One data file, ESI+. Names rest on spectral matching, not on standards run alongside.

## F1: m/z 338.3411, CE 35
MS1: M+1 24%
55.0550[8.5] C4H7+
57.0342[5.8] C3H5O+
57.0706[17.9] C4H9+
63.0271[5.9]
67.0549[7.0] C5H7+
69.0705[34.5] C5H9+
71.0862[18.1] C5H11+
81.0704[16.4] C6H9+
83.0861[32.6] C6H11+
84.0449[51.3] C4H6NO+
85.1017[10.9] C6H13+
93.0703[7.6] C7H9+
95.0859[18.7] C7H11+
97.0651[6.4] C6H9O+
97.1016[29.4] C7H13+
100.0761[9.0] C5H10NO+
102.0553[33.1]
107.0858[7.9] C8H11+
109.1014[9.9] C8H13+
111.0807[6.6] C7H11O+
111.1170[14.7] C8H15+
114.0916[11.0] C6H12NO+
119.0341[7.5]
121.1012[12.5] C9H13+
123.1171[7.2] C9H15+
130.0497[6.5]
135.1169[9.3] C10H15+
148.0603[5.3]
149.1324[9.8] C11H17+
163.1481[6.4] C12H19+
209.0476[27.4]
232.0811[5.7]
276.0713[7.4]
303.3038[15.1]
321.3145[29.0]
338.3412[100.0] C22H44NO+ precursor
Assignment: Composition C22H44NO+; not identified further. Class: Fatty Acyls. Retention time: 13.0 min.

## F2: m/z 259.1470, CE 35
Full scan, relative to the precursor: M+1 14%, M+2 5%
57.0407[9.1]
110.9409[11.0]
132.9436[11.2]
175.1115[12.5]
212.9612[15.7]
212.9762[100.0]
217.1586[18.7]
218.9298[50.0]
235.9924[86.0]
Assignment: Unknown. Retention time: 13.2 min.

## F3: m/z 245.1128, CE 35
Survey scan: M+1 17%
74.0211[1.7]
94.8877[1.9]
128.9536[5.0]
137.0709[5.0] C7H9N2O+
141.1423[1.9]
150.0786[1.8]
186.0999[28.4]
198.9851[2.7]
203.9883[2.6]
209.0917[5.0] C10H13N2O3+ (loss of 2 H2O)
209.1038[1.6]
215.1496[19.5]
217.2138[1.7]
218.9556[8.3]
221.9994[3.3]
225.9169[1.6]
230.0893[14.1] C9H14N2O5+•
231.0807[1.7]
243.2092[1.8]
245.1129[100.0] C10H17N2O5+ precursor
Assignment: Composition C10H17N2O5+; not identified further. Another ion of the same compound would help confirm this. Retention time: 13.2 min.

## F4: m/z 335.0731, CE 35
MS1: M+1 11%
57.0343[1.5]
69.0341[1.5]
75.0447[3.0]
81.0341[11.5] C5H5O+
85.0289[3.4]
98.9846[100.0] H4O4P+
99.0443[2.1]
109.0287[18.6] C6H5O2+
116.9949[4.3]
123.0553[1.5]
127.0390[3.9]
145.0493[2.3]
155.0102[1.6]
163.0600[5.3] C6H11O5+
173.0209[30.0] C3H10O6P+
216.2007[2.0]
261.0367[26.8] C6H14O9P+ (loss of C3H6O2)
335.0734[24.8] C9H20O11P+ precursor
Assignment: Likely formula C9H19O11P ([M+H]+, ion C9H20O11P+). Class: Glycerophospholipids. Retention time: 13.3 min.
Possible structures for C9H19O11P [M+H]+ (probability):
- Glycerylphosphoinositol, O=P(O)(OCC(O)CO)OC1C(O)C(O)C(O)C(O)C1O 39%
- O=P(O)(OCC(O)CO)OC1OC(CO)C(O)C(O)C1O 4%
- O=P(O)(OC(CO)CO)OC1C(O)C(O)C(O)C(O)C1O (in silico) 3%
- something else 54%

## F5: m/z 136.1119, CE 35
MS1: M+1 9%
67.0549[0.6] C5H7+ (loss of C4H7N)
121.0888[1.7] C8H11N+•
136.1120[100.0] C9H14N+ precursor
Assignment: Composition C9H14N+; not identified further. Retention time: 13.5 min.

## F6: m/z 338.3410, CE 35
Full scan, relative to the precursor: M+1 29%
55.0550[10.8] C4H7+
57.0707[19.3] C4H9+
67.0549[6.2] C5H7+
69.0706[29.3] C5H9+
71.0862[16.3] C5H11+
79.0548[4.4] C6H7+
81.0704[15.4] C6H9+
83.0861[31.3] C6H11+
85.1017[9.2] C6H13+
86.0605[5.4] C4H8NO+
93.0703[5.4] C7H9+
95.0859[17.1] C7H11+
97.0652[6.6] C6H9O+
97.1016[29.3] C7H13+
100.0760[10.3] C5H10NO+
107.0856[7.5] C8H11+
109.1016[10.5] C8H13+
111.0808[7.9] C7H11O+
111.1170[11.2] C8H15+
114.0914[8.6] C6H12NO+
121.1012[11.2] C9H13+
123.1169[5.9] C9H15+
125.0960[3.7] C8H13O+
128.1071[6.8] C7H14NO+
135.1168[10.9] C10H15+
139.1117[4.8] C9H15O+
142.1227[3.7] C8H16NO+
149.1326[9.9] C11H17+
163.1478[4.1] C12H19+
218.2023[7.8]
230.9331[12.2]
248.9428[7.4]
303.3042[12.8]
321.3149[21.0] C22H41O+ (loss of NH3)
328.8994[7.0]
338.3412[100.0] C22H44NO+ precursor
Assignment: FA 22:1 amide, C22H43NO, [M+H]+ (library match). Class: fatty acid amide. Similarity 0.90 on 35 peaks. Retention time: 14.4 min.

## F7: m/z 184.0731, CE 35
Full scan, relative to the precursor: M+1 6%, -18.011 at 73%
60.0815[8.6] C3H10N+
71.0736[1.9]
86.0970[46.7] C5H12N+ (loss of H3PO4)
98.9846[2.0] H4O4P+ (loss of C5H11N)
104.1074[1.6]
118.0350[0.5]
119.9880[0.9]
124.9999[32.1] C2H6O4P+ (loss of C3H9N)
135.0618[0.6]
137.9982[1.9]
143.0105[0.8]
161.0409[0.7]
184.0733[100.0] C5H15NO4P+ precursor
Assignment: Composition C5H15NO4P+; not identified further. Retention time: 14.4 min.

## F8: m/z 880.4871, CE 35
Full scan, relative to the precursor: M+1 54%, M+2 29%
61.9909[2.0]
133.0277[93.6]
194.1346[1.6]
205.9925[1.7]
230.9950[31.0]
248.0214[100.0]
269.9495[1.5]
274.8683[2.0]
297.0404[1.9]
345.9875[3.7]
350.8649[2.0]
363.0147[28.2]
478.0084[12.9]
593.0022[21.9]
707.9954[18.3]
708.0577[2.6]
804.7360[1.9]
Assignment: No confident match or formula. Retention time: 14.4 min.

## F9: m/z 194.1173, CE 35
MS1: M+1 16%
58.0658[14.9] C3H8N+
59.0498[4.7] C3H7O+
59.8884[2.6]
71.0734[5.0]
72.0814[70.7] C4H10N+
87.0888[2.5]
93.9755[2.6]
123.0110[20.1]
135.0440[60.3] C8H7O2+ (loss of C3H9N)
141.0212[4.2]
147.0804[7.3] C10H11O+ (loss of CH5NO)
149.0596[4.6] C9H9O2+ (loss of C2H7N)
157.8497[2.5]
194.1175[100.0] C11H16NO2+ precursor
Assignment: Composition C11H16NO2+; not identified further. Retention time: 14.5 min.

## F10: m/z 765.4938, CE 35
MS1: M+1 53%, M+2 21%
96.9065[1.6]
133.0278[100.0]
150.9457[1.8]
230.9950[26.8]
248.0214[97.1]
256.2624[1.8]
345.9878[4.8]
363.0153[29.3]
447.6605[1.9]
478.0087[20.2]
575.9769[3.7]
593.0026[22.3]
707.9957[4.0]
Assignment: Unassigned. Retention time: 14.6 min.

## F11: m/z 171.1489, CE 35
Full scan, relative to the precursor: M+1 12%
55.0549[2.6]
64.0584[1.4]
72.0451[33.2] C3H6NO+ (loss of C6H13N)
72.0813[1.8]
83.0862[8.7] C6H11+ (loss of C3H8N2O)
89.0714[54.6] C3H9N2O+ (loss of C6H10)
97.0653[2.0]
98.9846[3.8]
100.1124[4.6] C6H14N+ (loss of C3H5NO)
125.1074[100.0] C7H13N2+ (loss of C2H6O)
142.0036[1.4]
142.0865[2.7]
142.1467[2.5]
148.9429[1.6]
153.1022[1.9]
154.0862[4.9]
171.1491[79.7] C9H19N2O+ precursor
Assignment: Likely formula C9H18N2O ([M+H]+, ion C9H19N2O+). Retention time: 14.7 min.

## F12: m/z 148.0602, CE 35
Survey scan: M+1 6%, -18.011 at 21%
56.0502[1.6] C3H6N+ (loss of C2H4O4)
56.9591[1.4]
84.0450[100.0] C4H6NO+ (loss of CH2O2 + H2O)
85.0291[2.1] C4H5O2+ (loss of CH5NO2)
88.0398[16.1]
95.8660[1.5]
102.0553[35.3] C4H8NO2+ (loss of CH2O2)
130.0285[1.9]
130.0499[30.4] C5H8NO3+ (loss of H2O)
148.0605[11.3] C5H10NO4+ precursor
Assignment: [M+H]+ of glutamic acid (C5H9NO4); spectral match. O=C(O)C(N)CCC(=O)O. Belongs to Organic acids and derivatives > Carboxylic acids and derivatives. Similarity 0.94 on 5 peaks. Retention time: 15.1 min.

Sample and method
Mass spectrometer: Q Exactive
Study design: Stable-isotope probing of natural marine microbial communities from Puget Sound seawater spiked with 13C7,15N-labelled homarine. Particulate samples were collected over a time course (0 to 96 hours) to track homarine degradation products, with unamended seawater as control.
Sample: latitude and longitude as deposited: 48.15 N, 123.01 W; treatment: 13C7,15N-labelled homarine; method: HILIC positive mode DDA; material: marine particulate matter on filter; time: 96 hours; dose: 90 nM; setting: Puget Sound seawater, 8 m depth, summer
Data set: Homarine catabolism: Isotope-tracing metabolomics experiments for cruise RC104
